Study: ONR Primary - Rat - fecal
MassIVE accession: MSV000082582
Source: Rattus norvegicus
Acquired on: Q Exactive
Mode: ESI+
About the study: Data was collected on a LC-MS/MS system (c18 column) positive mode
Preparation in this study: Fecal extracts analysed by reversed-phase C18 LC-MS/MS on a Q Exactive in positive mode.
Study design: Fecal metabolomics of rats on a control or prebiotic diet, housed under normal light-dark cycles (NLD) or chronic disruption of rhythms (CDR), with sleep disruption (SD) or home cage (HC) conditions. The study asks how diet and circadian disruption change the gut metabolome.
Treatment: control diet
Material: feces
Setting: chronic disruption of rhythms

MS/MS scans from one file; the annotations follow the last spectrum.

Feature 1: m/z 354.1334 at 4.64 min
Less abundant:
81.0700 [C6H9+],93.0701 [C7H9+],121.1012 [C9H13+],123.0805 [C8H11O+],131.0855 [C10H11+],137.1427,145.1012 [C11H13+],147.1167 [C11H15+],157.1022 [C12H13+],159.1169 [C12H15+],171.1161 [C13H15+],173.1320,193.0865 [C11H13O3+],199.1476,211.1483,213.1636,256.0603 [C14H10NO4+ (loss of C6H10O)],280.0600 [C16H10NO4+ (loss of C4H10O)],280.1839,299.0744,312.1222 [C18H18NO4+ (loss of C2H2O)],335.2377
Abundant:
57.0704 [C4H9+],270.0760 [C15H12NO4+ (loss of C5H8O)],298.0707 [C16H12NO5+ (loss of C4H8)],326.1393 [C19H20NO4+ (loss of CO)],337.1776,354.1345 [precursor]
Feature 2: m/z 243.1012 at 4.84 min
Low abundance:
66.0988,131.0854 [C10H11+],147.8106,172.2248,187.1105,225.0907 [C15H13O2+ (loss of H2O)],228.0779 [C14H12O3+•]
Less abundant:
215.1068 [C14H15O2+ (loss of CO)]
Abundant:
243.1017 [precursor]
Feature 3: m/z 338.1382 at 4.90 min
Low abundance:
62.0698
Less abundant:
101.8829,109.1014 [C8H13+],137.0231 [C7H5O3+],193.0857 [C11H13O3+],230.9231,240.0663 [C14H10NO3+ (loss of C6H10O)],264.0657 [C16H10NO3+ (loss of C4H10O)],296.1280 [C18H18NO3+ (loss of C2H2O)],310.1096,310.1448 [C19H20NO3+ (loss of CO)]
Abundant:
57.0704 [C4H9+],254.0816 [C15H12NO3+ (loss of C5H8O)],282.0755 [C16H12NO4+ (loss of C4H8)],338.1393 [precursor]

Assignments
1 (354.1334): Composition C20H20NO5+; not identified further. Estimated probability 0.98.
2 (243.1012): Composition C15H15O3+; not identified further.
Possible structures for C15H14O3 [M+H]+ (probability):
  CC1=C2OCC(C)c3ccc(C)c(c32)C(=O)C1=O (0.31)
  CC1=C2OC(C)(C)c3c(C)ccc(c32)C(=O)C1=O (0.27)
  3,5,8a-trimethyl-9H-benzo[f][1]benzofuran-4,6-dione, CC1=C2C(=O)c3c(C)coc3CC2(C)C=CC1=O (0.10)
  other (0.32)
3 (338.1382): Composition C20H20NO4+; not identified further. Estimated probability 0.92.
